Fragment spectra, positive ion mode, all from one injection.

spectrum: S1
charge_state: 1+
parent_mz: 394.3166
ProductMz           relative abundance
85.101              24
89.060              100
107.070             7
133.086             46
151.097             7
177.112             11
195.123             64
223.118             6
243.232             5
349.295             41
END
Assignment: Likely formula C20H40O6 ([M+NH4]+, ion C20H44NO6+). It comes off at 658 s.
Ranked candidates for C20H40O6 [M+NH4]+: CCCCCCCCCCCOCCOCCOCCOCCOC=O (in silico) 11% | CCCCCCCCC=COCCOCCOCCOCCOCCO (in silico) 3% | none of these 86%
Peak formulas, by exact mass: 85.101 = C6H13+ | 89.060 = C4H9O2+ | 107.070 = C4H11O3+ | 133.086 = C6H13O3+ | 151.097 = C6H15O4+ | 177.112 = C8H17O4+ | 195.123 = C8H19O5+ | 223.118 = C9H19O6+ | 243.232 = C15H31O2+ | 349.295 = C19H41O5+

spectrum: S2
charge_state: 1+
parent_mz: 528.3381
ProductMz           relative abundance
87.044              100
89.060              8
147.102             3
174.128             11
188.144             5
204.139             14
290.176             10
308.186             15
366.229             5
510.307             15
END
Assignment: Ion formula C24H50NO11+; adduct and structure open. Class: Carboxylic acids and derivatives. It comes off at 553 s.
Peak formulas, by exact mass: 87.044 = C4H7O2+ | 89.060 = C4H9O2+ | 174.128 = C12H16N+ | 188.144 = C13H18N+ | 204.139 = C13H18NO+ | 290.176 = C17H24NO3+

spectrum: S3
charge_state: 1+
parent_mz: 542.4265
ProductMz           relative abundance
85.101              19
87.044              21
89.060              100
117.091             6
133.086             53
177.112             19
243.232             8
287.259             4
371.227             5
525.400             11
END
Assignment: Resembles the [M+NH4]+ spectrum of Polidocanol (CCCCCCCCCCCCOCCOCCOCCOCCOCCOCCOCCOCCOCCO, m/z 600.4681); the precursor differs by -C3H6O. Formula C27H56O9, [M+NH4]+. The scaffold is a hypothesis. It comes off at 637 s.
Peak formulas, by exact mass: 85.101 = C6H13+ | 87.044 = C4H7O2+ | 89.060 = C4H9O2+ | 117.091 = C6H13O2+ | 133.086 = C6H13O3+ | 177.112 = C8H17O4+ | 243.232 = C15H31O2+ | 371.227 = C16H35O9+ | 525.400 = C27H57O9+

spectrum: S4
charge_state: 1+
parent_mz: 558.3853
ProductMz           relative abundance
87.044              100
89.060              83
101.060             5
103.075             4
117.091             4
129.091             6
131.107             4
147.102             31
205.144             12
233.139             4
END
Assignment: Likely formula C26H52O11 ([M+NH4]+, ion C26H56NO11+). It comes off at 515 s.
Peak formulas, by exact mass: 87.044 = C4H7O2+ | 89.060 = C4H9O2+ | 101.060 = C5H9O2+ | 117.091 = C6H13O2+ | 129.091 = C7H13O2+ | 147.102 = C7H15O3+ | 205.144 = C10H21O4+

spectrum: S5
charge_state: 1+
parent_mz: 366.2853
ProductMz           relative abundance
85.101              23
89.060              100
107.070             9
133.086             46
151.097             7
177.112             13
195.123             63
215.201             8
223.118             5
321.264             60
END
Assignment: Likely formula C18H36O6 ([M+NH4]+, ion C18H40NO6+). Class: Carboxylic acids and derivatives. It comes off at 634 s.
Peak formulas, by exact mass: 85.101 = C6H13+ | 89.060 = C4H9O2+ | 107.070 = C4H11O3+ | 133.086 = C6H13O3+ | 151.097 = C6H15O4+ | 177.112 = C8H17O4+ | 195.123 = C8H19O5+ | 215.201 = C13H27O2+ | 223.118 = C9H19O6+ | 321.264 = C17H37O5+

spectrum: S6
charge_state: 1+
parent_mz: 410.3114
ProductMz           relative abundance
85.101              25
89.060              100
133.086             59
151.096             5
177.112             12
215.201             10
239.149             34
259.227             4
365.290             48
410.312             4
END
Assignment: Likely formula C20H40O7 ([M+NH4]+, ion C20H44NO7+). Class: Carboxylic acids and derivatives. It comes off at 631 s.
Ranked candidates for C20H40O7 [M+NH4]+: CCCCCCCCCOCCOCCOCCOCCOCCOC=O (in silico) 14% | none of these 86%
Peak formulas, by exact mass: 85.101 = C6H13+ | 89.060 = C4H9O2+ | 133.086 = C6H13O3+ | 151.096 = C6H15O4+ | 177.112 = C8H17O4+ | 215.201 = C13H27O2+ | 239.149 = C10H23O6+ | 259.227 = C15H31O3+ | 365.290 = C19H41O6+ | 410.312 = C20H44NO7+ (precursor)

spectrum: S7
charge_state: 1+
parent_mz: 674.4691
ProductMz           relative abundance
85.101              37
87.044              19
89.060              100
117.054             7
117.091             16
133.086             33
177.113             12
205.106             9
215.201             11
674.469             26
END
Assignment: Likely formula C32H64O13 ([M+NH4]+, ion C32H68NO13+). It comes off at 622 s.
Ranked candidates for C32H64O13 [M+NH4]+: CCCCCCCCOCCOCCOCCOCCOCCOCCOCCOCCOCCOCCOCCOC(C)=O 7% | CCCCCCOCCOCCOCCOCCOCCOCCOCCOCCOCCOCCOCC(=O)OC(C)(C)C 4% | CCCCCCCCOCCOCCOCCOCCOCCOCCOCCOCCOCCOCCOCCC(=O)OC 4% | CCCCCCCCCC(=O)OCCOCCOCCOCCOCCOCCOCCOCCOCCOCCOCCO 3% | CCCCCCCCCCOCCOCCOCCOCCOCCOCCOCCOCCOCCOCCOCC(=O)O 3% | none of these 79%
Peak formulas, by exact mass: 85.101 = C6H13+ | 87.044 = C4H7O2+ | 89.060 = C4H9O2+ | 117.054 = C5H9O3+ | 117.091 = C6H13O2+ | 133.086 = C6H13O3+ | 177.113 = C8H17O4+ | 205.106 = C9H17O5+ | 215.201 = C13H27O2+ | 674.469 = C32H68NO13+ (precursor)

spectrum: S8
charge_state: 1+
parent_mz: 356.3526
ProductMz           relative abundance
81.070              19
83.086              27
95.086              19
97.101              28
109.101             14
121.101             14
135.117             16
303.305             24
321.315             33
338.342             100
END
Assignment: Ion formula C22H46NO2+; adduct and structure open. Class: Fatty Acyls. It comes off at 673 s.
Peak formulas, by exact mass: 81.070 = C6H9+ | 83.086 = C6H11+ | 95.086 = C7H11+ | 97.101 = C7H13+ | 109.101 = C8H13+ | 121.101 = C9H13+ | 135.117 = C10H15+ | 303.305 = C22H39+ | 321.315 = C22H41O+ | 338.342 = C22H44NO+

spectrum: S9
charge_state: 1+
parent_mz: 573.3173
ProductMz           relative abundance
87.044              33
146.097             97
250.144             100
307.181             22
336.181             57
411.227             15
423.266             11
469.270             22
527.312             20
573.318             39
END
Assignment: Likely formula C31H44N2O8 ([M+H]+, ion C31H45N2O8+). It comes off at 611 s.
Peak formulas, by exact mass: 87.044 = C4H7O2+ | 146.097 = C10H12N+ | 250.144 = C14H20NO3+ | 307.181 = C20H23N2O+ | 336.181 = C18H26NO5+ | 411.227 = C24H31N2O4+ | 423.266 = C26H35N2O3+ | 469.270 = C27H37N2O5+ | 527.312 = C30H43N2O6+ | 573.318 = C31H45N2O8+ (precursor)

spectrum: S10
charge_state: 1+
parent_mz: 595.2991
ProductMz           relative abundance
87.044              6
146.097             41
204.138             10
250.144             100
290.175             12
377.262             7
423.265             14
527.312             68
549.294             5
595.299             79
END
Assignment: Likely formula C31H44N2O8 ([M+Na]+, ion C31H44N2NaO8+). Class: Benzene and substituted derivatives. This ion alone may not settle the call. It comes off at 610 s.
Peak formulas, by exact mass: 87.044 = C4H7O2+ | 146.097 = C10H12N+ | 204.138 = C13H18NO+ | 250.144 = C14H20NO3+ | 290.175 = C17H24NO3+ | 549.294 = C30H42N2NaO6+ | 595.299 = C31H44N2NaO8+ (precursor)

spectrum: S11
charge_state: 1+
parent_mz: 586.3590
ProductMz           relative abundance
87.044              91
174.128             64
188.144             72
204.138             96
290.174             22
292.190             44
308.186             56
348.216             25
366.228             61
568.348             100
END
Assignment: Ion formula probably C30H52NO10+. It comes off at 575 s.
Peak formulas, by exact mass: 87.044 = C4H7O2+ | 174.128 = C12H16N+ | 188.144 = C13H18N+ | 204.138 = C13H18NO+ | 290.174 = C17H24NO3+ | 292.190 = C17H26NO3+ | 308.186 = C17H26NO4+ | 348.216 = C20H30NO4+ | 366.228 = C20H32NO5+ | 568.348 = C30H50NO9+

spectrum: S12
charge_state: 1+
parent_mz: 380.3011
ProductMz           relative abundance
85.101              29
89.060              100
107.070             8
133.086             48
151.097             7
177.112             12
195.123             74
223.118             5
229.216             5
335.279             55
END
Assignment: Likely formula C19H38O6 ([M+NH4]+, ion C19H42NO6+). Class: Carboxylic acids and derivatives. It comes off at 648 s.
Ranked candidates for C19H38O6 [M+NH4]+: CCCCCCCCCCOCCOCCOCCOCCOC=O (in silico) 18% | none of these 82%
Peak formulas, by exact mass: 85.101 = C6H13+ | 89.060 = C4H9O2+ | 107.070 = C4H11O3+ | 133.086 = C6H13O3+ | 151.097 = C6H15O4+ | 177.112 = C8H17O4+ | 195.123 = C8H19O5+ | 223.118 = C9H19O6+ | 229.216 = C14H29O2+ | 335.279 = C18H39O5+

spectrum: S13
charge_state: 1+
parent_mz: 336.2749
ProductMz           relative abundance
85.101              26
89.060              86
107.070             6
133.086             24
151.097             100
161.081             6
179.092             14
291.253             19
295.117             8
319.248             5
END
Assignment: Likely formula C17H34O5 ([M+NH4]+, ion C17H38NO5+). It comes off at 653 s.
Ranked candidates for C17H34O5 [M+NH4]+: CCCCCCCCCCOCCOCCOCCOC=O (in silico) 17% | none of these 83%
Peak formulas, by exact mass: 85.101 = C6H13+ | 107.070 = C4H11O3+ | 151.097 = C6H15O4+ | 161.081 = C7H13O4+ | 179.092 = C7H15O5+ | 291.253 = C16H35O4+ | 319.248 = C17H35O5+

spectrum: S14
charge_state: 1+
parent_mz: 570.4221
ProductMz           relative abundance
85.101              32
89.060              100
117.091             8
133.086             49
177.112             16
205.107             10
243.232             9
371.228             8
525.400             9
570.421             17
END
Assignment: Likely formula C28H56O10 ([M+NH4]+, ion C28H60NO10+). It comes off at 653 s.
Peak formulas, by exact mass: 85.101 = C6H13+ | 89.060 = C4H9O2+ | 117.091 = C6H13O2+ | 133.086 = C6H13O3+ | 177.112 = C8H17O4+ | 205.107 = C9H17O5+ | 243.232 = C15H31O2+ | 371.228 = C16H35O9+ | 525.400 = C27H57O9+ | 570.421 = C28H60NO10+ (precursor)

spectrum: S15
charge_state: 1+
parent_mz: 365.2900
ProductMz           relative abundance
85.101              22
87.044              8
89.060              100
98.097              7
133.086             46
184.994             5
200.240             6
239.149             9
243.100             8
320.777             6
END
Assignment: Likely formula C19H40O6 ([M+H]+, ion C19H41O6+). It comes off at 631 s.
Ranked candidates for C19H40O6 [M+H]+: 3,6,9,12,15-Pentaoxatetracosan-1-ol, CCCCCCCCCOCCOCCOCCOCCOCCO 44% | CCCCCC(C)CCOCCOCCOCCOCCOCCO 6% | CCCCCCC(C)COCCOCCOCCOCCOCCO 4% | CC(C)CCCCCCOCCOCCOCCOCCOCCO 4% | CCC(C)CCCCCOCCOCCOCCOCCOCCO 3% | none of these 39%
Peak formulas, by exact mass: 85.101 = C6H13+ | 87.044 = C4H7O2+ | 89.060 = C4H9O2+ | 133.086 = C6H13O3+ | 239.149 = C10H23O6+

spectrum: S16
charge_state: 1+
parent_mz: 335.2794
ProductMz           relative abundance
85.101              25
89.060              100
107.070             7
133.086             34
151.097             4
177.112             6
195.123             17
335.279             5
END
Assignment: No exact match. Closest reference: Tetraethyleneglycol monobutyl ether, CCCCOCCOCCOCCOCCO ([M+H]+ 251.1853), shifted by +84.0939 (+C6H12). That gives C18H38O5 ([M+H]+). The link is tentative. May be an in-source fragment of S12. It comes off at 647 s.
Peak formulas, by exact mass: 107.070 = C4H11O3+ | 151.097 = C6H15O4+ | 195.123 = C8H19O5+ | 335.279 = C18H39O5+ (precursor)

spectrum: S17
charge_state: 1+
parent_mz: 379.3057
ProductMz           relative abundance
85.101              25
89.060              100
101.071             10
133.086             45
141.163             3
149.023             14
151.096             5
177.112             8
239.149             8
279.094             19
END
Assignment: Ion formula C20H43O6+; adduct and structure open. Class: Organooxygen compounds. It comes off at 646 s.
Peak formulas, by exact mass: 85.101 = C6H13+ | 89.060 = C4H9O2+ | 133.086 = C6H13O3+ | 151.096 = C6H15O4+ | 177.112 = C8H17O4+ | 239.149 = C10H23O6+

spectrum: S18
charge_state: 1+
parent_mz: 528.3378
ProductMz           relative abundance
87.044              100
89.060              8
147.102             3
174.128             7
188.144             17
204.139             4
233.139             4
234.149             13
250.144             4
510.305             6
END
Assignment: Ion formula C24H50NO11+; adduct and structure open. Class: Carboxylic acids and derivatives. It comes off at 579 s.
Peak formulas, by exact mass: 87.044 = C4H7O2+ | 89.060 = C4H9O2+ | 174.128 = C12H16N+ | 188.144 = C13H18N+ | 234.149 = C14H20NO2+ | 250.144 = C14H20NO3+

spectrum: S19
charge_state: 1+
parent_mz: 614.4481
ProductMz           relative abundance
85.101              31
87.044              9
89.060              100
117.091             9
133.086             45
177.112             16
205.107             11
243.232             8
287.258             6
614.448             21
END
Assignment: Likely formula C30H60O11 ([M+NH4]+, ion C30H64NO11+). Class: Carboxylic acids and derivatives. It comes off at 652 s.
Ranked candidates for C30H60O11 [M+NH4]+: CCCCCCCCCCCOCCOCCOCCOCCOCCOCCOCCOCCOCCC(=O)O (in silico) 11% | CCCCCCCCCCCC(=O)OCCOCCOCCOCCOCCOCCOCCOCCOCCO 6% | CCCCCCCCCCCOCCOCCOCCOCCOCCOCCOCCOCCOCC(=O)OC (in silico) 6% | none of these 77%
Peak formulas, by exact mass: 85.101 = C6H13+ | 87.044 = C4H7O2+ | 89.060 = C4H9O2+ | 117.091 = C6H13O2+ | 133.086 = C6H13O3+ | 177.112 = C8H17O4+ | 205.107 = C9H17O5+ | 243.232 = C15H31O2+ | 287.258 = C17H35O3+ | 614.448 = C30H64NO11+ (precursor)

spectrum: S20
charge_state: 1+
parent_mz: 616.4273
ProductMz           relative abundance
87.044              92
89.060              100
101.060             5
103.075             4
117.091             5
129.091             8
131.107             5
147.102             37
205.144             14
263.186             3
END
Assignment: Likely formula C29H58O12 ([M+NH4]+, ion C29H62NO12+). It comes off at 555 s.
Peak formulas, by exact mass: 87.044 = C4H7O2+ | 89.060 = C4H9O2+ | 101.060 = C5H9O2+ | 103.075 = C5H11O2+ | 117.091 = C6H13O2+ | 129.091 = C7H13O2+ | 131.107 = C7H15O2+ | 147.102 = C7H15O3+ | 205.144 = C10H21O4+

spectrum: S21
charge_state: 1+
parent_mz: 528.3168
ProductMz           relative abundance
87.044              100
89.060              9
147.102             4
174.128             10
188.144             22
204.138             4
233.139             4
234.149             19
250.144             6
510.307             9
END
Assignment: Ion formula probably C27H46NO9+. It comes off at 578 s.
Peak formulas, by exact mass: 87.044 = C4H7O2+ | 89.060 = C4H9O2+ | 174.128 = C12H16N+ | 188.144 = C13H18N+ | 204.138 = C13H18NO+ | 234.149 = C14H20NO2+ | 250.144 = C14H20NO3+ | 510.307 = C27H44NO8+

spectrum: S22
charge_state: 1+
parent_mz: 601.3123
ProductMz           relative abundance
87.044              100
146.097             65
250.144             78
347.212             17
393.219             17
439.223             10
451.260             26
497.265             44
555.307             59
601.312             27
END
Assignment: Likely formula C32H44N2O9 ([M+H]+, ion C32H45N2O9+). It comes off at 611 s.
Peak formulas, by exact mass: 87.044 = C4H7O2+ | 146.097 = C10H12N+ | 250.144 = C14H20NO3+ | 347.212 = C23H27N2O+ | 393.219 = C24H29N2O3+ | 439.223 = C25H31N2O5+ | 451.260 = C27H35N2O4+ | 497.265 = C28H37N2O6+ | 555.307 = C31H43N2O7+ | 601.312 = C32H45N2O9+ (precursor)

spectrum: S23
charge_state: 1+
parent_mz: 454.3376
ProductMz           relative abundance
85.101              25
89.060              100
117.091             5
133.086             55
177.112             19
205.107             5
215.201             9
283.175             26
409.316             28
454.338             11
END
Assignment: Likely formula C22H44O8 ([M+NH4]+, ion C22H48NO8+). It comes off at 631 s.
Ranked candidates for C22H44O8 [M+NH4]+: CCCCCCCCCOCCOCCOCCOCCOCCOCCOC=O (in silico) 14% | none of these 86%
Peak formulas, by exact mass: 85.101 = C6H13+ | 89.060 = C4H9O2+ | 117.091 = C6H13O2+ | 133.086 = C6H13O3+ | 177.112 = C8H17O4+ | 205.107 = C9H17O5+ | 215.201 = C13H27O2+ | 283.175 = C12H27O7+ | 409.316 = C21H45O7+ | 454.338 = C22H48NO8+ (precursor)

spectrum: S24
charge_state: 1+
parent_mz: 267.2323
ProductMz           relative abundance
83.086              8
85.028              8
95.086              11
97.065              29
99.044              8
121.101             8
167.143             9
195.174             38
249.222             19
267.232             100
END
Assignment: Ion formula C17H31O2+; adduct and structure open. It comes off at 664 s.
Peak formulas, by exact mass: 83.086 = C6H11+ | 85.028 = C4H5O2+ | 95.086 = C7H11+ | 97.065 = C6H9O+ | 99.044 = C5H7O2+ | 121.101 = C9H13+ | 167.143 = C11H19O+ | 195.174 = C13H23O+ | 249.222 = C17H29O+ | 267.232 = C17H31O2+ (precursor)

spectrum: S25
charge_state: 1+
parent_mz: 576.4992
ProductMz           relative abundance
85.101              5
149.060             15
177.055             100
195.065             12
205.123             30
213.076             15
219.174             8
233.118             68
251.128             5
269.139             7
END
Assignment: Likely formula C36H62O4 ([M+NH4]+, ion C36H66NO4+). It comes off at 688 s.
Peak formulas, by exact mass: 85.101 = C6H13+ | 149.060 = C9H9O2+ | 177.055 = C10H9O3+ | 195.065 = C10H11O4+ | 205.123 = C13H17O2+ | 219.174 = C15H23O+ | 233.118 = C14H17O3+ | 251.128 = C14H19O4+

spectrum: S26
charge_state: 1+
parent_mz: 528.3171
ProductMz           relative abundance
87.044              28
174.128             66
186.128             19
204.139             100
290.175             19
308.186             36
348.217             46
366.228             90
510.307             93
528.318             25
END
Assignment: Precursor ion composition C27H46NO9+; no structure assigned. It comes off at 544 s.
Peak formulas, by exact mass: 87.044 = C4H7O2+ | 174.128 = C12H16N+ | 186.128 = C13H16N+ | 204.139 = C13H18NO+ | 290.175 = C17H24NO3+ | 308.186 = C17H26NO4+ | 348.217 = C20H30NO4+ | 366.228 = C20H32NO5+ | 510.307 = C27H44NO8+ | 528.318 = C27H46NO9+ (precursor)

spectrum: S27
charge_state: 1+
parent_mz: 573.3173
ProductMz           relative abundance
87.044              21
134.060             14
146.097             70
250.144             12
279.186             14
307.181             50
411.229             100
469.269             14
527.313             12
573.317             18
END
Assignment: Likely formula C31H44N2O8 ([M+H]+, ion C31H45N2O8+). Class: Benzene and substituted derivatives. It comes off at 589 s.
Peak formulas, by exact mass: 87.044 = C4H7O2+ | 134.060 = C8H8NO+ | 146.097 = C10H12N+ | 250.144 = C14H20NO3+ | 279.186 = C19H23N2+ | 307.181 = C20H23N2O+ | 411.229 = C24H31N2O4+ | 469.269 = C27H37N2O5+ | 527.313 = C30H43N2O6+ | 573.317 = C31H45N2O8+ (precursor)

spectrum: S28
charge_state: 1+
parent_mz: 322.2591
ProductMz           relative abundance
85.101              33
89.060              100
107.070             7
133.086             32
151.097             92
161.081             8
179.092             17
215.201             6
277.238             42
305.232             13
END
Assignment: Likely formula C16H32O5 ([M+NH4]+, ion C16H36NO5+). It comes off at 635 s.
Ranked candidates for C16H32O5 [M+NH4]+: CCCCCCCCCOCCOCCOCCOC=O (in silico) 16% | none of these 84%
Peak formulas, by exact mass: 85.101 = C6H13+ | 89.060 = C4H9O2+ | 107.070 = C4H11O3+ | 133.086 = C6H13O3+ | 151.097 = C6H15O4+ | 161.081 = C7H13O4+ | 179.092 = C7H15O5+ | 215.201 = C13H27O2+ | 277.238 = C15H33O4+ | 305.232 = C16H33O5+

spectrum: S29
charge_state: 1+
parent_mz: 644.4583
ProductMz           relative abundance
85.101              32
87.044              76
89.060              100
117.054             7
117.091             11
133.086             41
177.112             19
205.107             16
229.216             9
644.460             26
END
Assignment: Likely formula C31H62O12 ([M+NH4]+, ion C31H66NO12+). It comes off at 639 s.
Ranked candidates for C31H62O12 [M+NH4]+: CCCCCCCCCCOCCOCCOCCOCCOCCOCCOCCOCCOCCOCCC(=O)O 25% | CCCCCCCCCCOCCOCCOCCOCCOCCOCCOCCOCCOCCOCCOC=O (in silico) 4% | none of these 71%
Peak formulas, by exact mass: 85.101 = C6H13+ | 87.044 = C4H7O2+ | 89.060 = C4H9O2+ | 117.054 = C5H9O3+ | 117.091 = C6H13O2+ | 133.086 = C6H13O3+ | 177.112 = C8H17O4+ | 205.107 = C9H17O5+ | 229.216 = C14H29O2+ | 644.460 = C31H66NO12+ (precursor)

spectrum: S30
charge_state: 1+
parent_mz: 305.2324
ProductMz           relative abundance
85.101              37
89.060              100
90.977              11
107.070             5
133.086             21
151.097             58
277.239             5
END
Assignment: Ion formula probably C16H33O5+. It comes off at 636 s.
Ranked candidates for C16H34O6 [M+H-H2O]+: 2-[2-[2-[2-(2-hexoxyethoxy)ethoxy]ethoxy]ethoxy]ethanol, CCCCCCOCCOCCOCCOCCOCCO 30% | none of these 70%
Peak formulas, by exact mass: 85.101 = C6H13+ | 89.060 = C4H9O2+ | 107.070 = C4H11O3+ | 133.086 = C6H13O3+ | 151.097 = C6H15O4+

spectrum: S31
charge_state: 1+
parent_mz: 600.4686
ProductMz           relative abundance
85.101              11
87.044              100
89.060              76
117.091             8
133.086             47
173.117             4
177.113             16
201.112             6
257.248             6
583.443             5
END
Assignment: Tentative: Polidocanol (C30H62O10, [M+NH4]+), CCCCCCCCCCCCOCCOCCOCCOCCOCCOCCOCCOCCOCCO, or a close isomer. Chain isomers are possible. It comes off at 652 s.
Peak formulas, by exact mass: 85.101 = C6H13+ | 87.044 = C4H7O2+ | 89.060 = C4H9O2+ | 117.091 = C6H13O2+ | 133.086 = C6H13O3+ | 177.113 = C8H17O4+ | 257.248 = C16H33O2+ | 583.443 = C30H63O10+

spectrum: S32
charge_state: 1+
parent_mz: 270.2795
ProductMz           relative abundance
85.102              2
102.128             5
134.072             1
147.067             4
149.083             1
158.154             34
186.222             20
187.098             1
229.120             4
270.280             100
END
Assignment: Ion formula C17H36NO+; adduct and structure open. It comes off at 675 s.
Ranked candidates for C17H35NO [M+H]+: N-octylnonanamide, CCCCCCCCNC(=O)CCCCCCCC 21% | none of these 79%
Peak formulas, by exact mass: 85.102 = C6H13+ | 102.128 = C6H16N+ | 158.154 = C9H20NO+ | 186.222 = C12H28N+ | 270.280 = C17H36NO+ (precursor)

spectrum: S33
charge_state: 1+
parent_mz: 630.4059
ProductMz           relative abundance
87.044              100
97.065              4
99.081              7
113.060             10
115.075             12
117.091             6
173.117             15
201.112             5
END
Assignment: Likely formula C29H56O13 ([M+NH4]+, ion C29H60NO13+). It comes off at 570 s.
Peak formulas, by exact mass: 87.044 = C4H7O2+ | 99.081 = C6H11O+ | 113.060 = C6H9O2+ | 115.075 = C6H11O2+ | 117.091 = C6H13O2+ | 173.117 = C9H17O3+ | 201.112 = C10H17O4+

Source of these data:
Mass spectrometer: Q Exactive
Study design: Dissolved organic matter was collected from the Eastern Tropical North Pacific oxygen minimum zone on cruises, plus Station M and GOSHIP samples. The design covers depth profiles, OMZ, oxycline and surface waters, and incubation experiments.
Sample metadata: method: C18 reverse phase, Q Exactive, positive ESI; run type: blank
Title: Lab ETNP 2017 and 2018
Accession: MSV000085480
